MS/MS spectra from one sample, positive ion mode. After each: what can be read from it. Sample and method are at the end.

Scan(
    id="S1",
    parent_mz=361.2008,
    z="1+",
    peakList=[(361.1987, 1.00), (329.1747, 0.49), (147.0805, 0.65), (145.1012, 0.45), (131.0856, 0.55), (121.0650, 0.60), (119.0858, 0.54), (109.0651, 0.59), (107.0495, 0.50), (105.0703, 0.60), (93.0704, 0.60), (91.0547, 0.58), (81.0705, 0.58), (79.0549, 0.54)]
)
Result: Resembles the [M+H-H2O]+ spectrum of NX2 toxin (CC(=O)OC1CC2(C)C3(CO3)C1OC1C=C(C)CC(O)C12CO, m/z 307.1540); the precursor differs by +C4H6. That gives C21H29O5+. The scaffold is a hypothesis. Eluted at 9.4 min.
Peaks:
  79.0549 C6H7+
  81.0705 C6H9+
  91.0547 C7H7+
  93.0704 C7H9+
  105.0703 C8H9+
  107.0495 C7H7O+
  109.0651 C7H9O+
  119.0858 C9H11+
  121.0650 C8H9O+
  131.0856 C10H11+
  145.1012 C11H13+
  147.0805 C10H11O+
  361.1987 C21H29O5+ (precursor)

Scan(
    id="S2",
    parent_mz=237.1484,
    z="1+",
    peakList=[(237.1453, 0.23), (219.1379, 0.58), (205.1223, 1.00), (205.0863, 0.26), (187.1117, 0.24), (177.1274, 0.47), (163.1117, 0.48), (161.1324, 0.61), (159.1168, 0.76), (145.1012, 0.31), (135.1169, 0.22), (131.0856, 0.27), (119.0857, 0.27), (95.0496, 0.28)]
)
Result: Likely formula C14H20O3 ([M+H]+, ion C14H21O3+). Eluted at 9.4 min.
Peaks:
  95.0496 C6H7O+
  119.0857 C9H11+
  131.0856 C10H11+
  135.1169 C10H15+
  145.1012 C11H13+ loss of C3H8O3
  159.1168 C12H15+ loss of C2H6O3
  161.1324 C12H17+ loss of C2H4O3
  163.1117 C11H15O+ loss of C3H6O2
  177.1274 C12H17O+ loss of C2H4O2
  187.1117 C13H15O+ loss of CH6O2
  205.1223 C13H17O2+ loss of CH4O
  219.1379 C14H19O2+ loss of H2O

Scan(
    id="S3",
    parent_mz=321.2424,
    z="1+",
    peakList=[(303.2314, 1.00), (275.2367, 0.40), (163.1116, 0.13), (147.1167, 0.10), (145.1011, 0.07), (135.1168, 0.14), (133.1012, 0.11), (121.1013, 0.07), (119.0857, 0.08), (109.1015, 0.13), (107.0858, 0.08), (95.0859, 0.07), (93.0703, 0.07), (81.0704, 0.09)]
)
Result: Likely formula C20H32O3 ([M+H]+, ion C20H33O3+). Eluted at 9.4 min.
Candidates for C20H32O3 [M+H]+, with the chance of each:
  12,15-Epoxy-13,14-dimethyloctadeca-12,14,16-trienoic acid, CC=Cc1oc(CCCCCCCCCCC(=O)O)c(C)c1C, p=0.41
  6-Oxocativic acid, CC1=CC(=O)C2C(C)(C)CCCC2(C)C1CCC(C)CC(=O)O, p=0.06
  none of these, p=0.53
Peaks:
  81.0704 C6H9+
  93.0703 C7H9+
  95.0859 C7H11+
  107.0858 C8H11+
  109.1015 C8H13+
  119.0857 C9H11+
  121.1013 C9H13+
  133.1012 C10H13+
  135.1168 C10H15+
  145.1011 C11H13+
  147.1167 C11H15+
  163.1116 C11H15O+
  275.2367 C19H31O+ loss of CH2O2
  303.2314 C20H31O2+ loss of H2O

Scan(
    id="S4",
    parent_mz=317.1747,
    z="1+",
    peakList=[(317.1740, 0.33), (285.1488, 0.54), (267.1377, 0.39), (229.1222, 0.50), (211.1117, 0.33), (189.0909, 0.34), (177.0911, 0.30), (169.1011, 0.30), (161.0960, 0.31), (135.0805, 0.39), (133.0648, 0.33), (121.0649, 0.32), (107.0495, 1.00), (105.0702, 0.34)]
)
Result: Ion formula C19H25O4+; adduct and structure open. Eluted at 9.4 min.
Peaks:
  105.0702 C8H9+
  107.0495 C7H7O+
  121.0649 C8H9O+
  133.0648 C9H9O+
  135.0805 C9H11O+
  161.0960 C11H13O+
  169.1011 C13H13+
  177.0911 C11H13O2+
  189.0909 C12H13O2+
  211.1117 C15H15O+
  229.1222 C15H17O2+ loss of C4H8O2
  267.1377 C18H19O2+ loss of CH6O2
  285.1488 C18H21O3+ loss of CH4O
  317.1740 C19H25O4+ (precursor)

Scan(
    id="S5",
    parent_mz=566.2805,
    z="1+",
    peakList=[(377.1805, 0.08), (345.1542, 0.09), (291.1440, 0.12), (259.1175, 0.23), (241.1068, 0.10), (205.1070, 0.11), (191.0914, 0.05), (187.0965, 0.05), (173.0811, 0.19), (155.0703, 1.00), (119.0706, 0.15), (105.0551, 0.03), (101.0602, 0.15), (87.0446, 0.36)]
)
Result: Likely formula C25H40O13 ([M+NH4]+, ion C25H44NO13+). Eluted at 9.4 min.
Candidates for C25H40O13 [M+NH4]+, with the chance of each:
  COC(=O)CC(C)OC(=O)CC(C)OC(=O)CC(C)OC(=O)CC(C)OC(=O)CC(C)OC(=O)CC(C)O (in silico), p=0.16
  none of these, p=0.84
Peaks:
  87.0446 C4H7O2+
  101.0602 C5H9O2+
  119.0706 C5H11O3+
  155.0703 C8H11O3+
  173.0811 C8H13O4+
  187.0965 C9H15O4+
  191.0914 C8H15O5+
  205.1070 C9H17O5+
  241.1068 C12H17O5+
  259.1175 C12H19O6+
  291.1440 C13H23O7+
  345.1542 C16H25O8+
  377.1805 C17H29O9+

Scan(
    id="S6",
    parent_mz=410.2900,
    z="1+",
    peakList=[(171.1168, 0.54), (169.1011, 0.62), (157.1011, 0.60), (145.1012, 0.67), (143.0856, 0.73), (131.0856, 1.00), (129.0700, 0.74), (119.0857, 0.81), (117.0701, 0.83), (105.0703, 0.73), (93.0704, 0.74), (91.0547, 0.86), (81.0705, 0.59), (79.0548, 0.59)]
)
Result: Ion formula C23H40NO5+; adduct and structure open. Eluted at 9.4 min.
Peaks:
  79.0548 C6H7+
  81.0705 C6H9+
  91.0547 C7H7+
  93.0704 C7H9+
  105.0703 C8H9+
  117.0701 C9H9+
  119.0857 C9H11+
  129.0700 C10H9+
  131.0856 C10H11+
  143.0856 C11H11+
  145.1012 C11H13+
  157.1011 C12H13+
  169.1011 C13H13+
  171.1168 C13H15+

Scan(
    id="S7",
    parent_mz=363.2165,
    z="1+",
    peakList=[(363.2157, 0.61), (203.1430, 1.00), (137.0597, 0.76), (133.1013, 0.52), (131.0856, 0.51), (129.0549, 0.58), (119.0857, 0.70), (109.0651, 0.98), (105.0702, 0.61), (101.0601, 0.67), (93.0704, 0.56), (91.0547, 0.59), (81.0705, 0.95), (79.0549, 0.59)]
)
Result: Likely formula C21H30O5 ([M+H]+, ion C21H31O5+). Eluted at 9.4 min.
Peaks:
  79.0549 C6H7+
  81.0705 C6H9+
  91.0547 C7H7+
  93.0704 C7H9+
  101.0601 C5H9O2+
  105.0702 C8H9+
  109.0651 C7H9O+
  119.0857 C9H11+
  129.0549 C6H9O3+
  131.0856 C10H11+
  133.1013 C10H13+
  137.0597 C8H9O2+
  203.1430 C14H19O+
  363.2157 C21H31O5+ (precursor)

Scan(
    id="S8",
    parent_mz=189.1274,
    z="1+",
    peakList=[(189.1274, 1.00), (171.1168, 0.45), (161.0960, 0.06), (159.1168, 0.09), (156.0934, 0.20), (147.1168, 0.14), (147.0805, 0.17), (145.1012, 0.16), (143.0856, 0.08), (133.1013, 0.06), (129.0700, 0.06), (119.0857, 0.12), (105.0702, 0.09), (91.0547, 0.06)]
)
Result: Ion formula C13H17O+; adduct and structure open. Eluted at 9.4 min.
Peaks:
  91.0547 C7H7+ loss of C6H10O
  105.0702 C8H9+ loss of C5H8O
  119.0857 C9H11+ loss of C4H6O
  129.0700 C10H9+ loss of C3H8O
  133.1013 C10H13+ loss of C3H4O
  143.0856 C11H11+ loss of C2H6O
  145.1012 C11H13+ loss of C2H4O
  147.0805 C10H11O+ loss of C3H6
  147.1168 C11H15+ loss of C2H2O
  156.0934 C12H12+•
  159.1168 C12H15+ loss of CH2O
  161.0960 C11H13O+ loss of C2H4
  171.1168 C13H15+ loss of H2O
  189.1274 C13H17O+ (precursor)

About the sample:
Source given for the study: environmental samples
MS platform: Q Exactive
Material: seawater dissolved organic matter
Extract: PPL solid-phase extraction
Method: positive mode
Study: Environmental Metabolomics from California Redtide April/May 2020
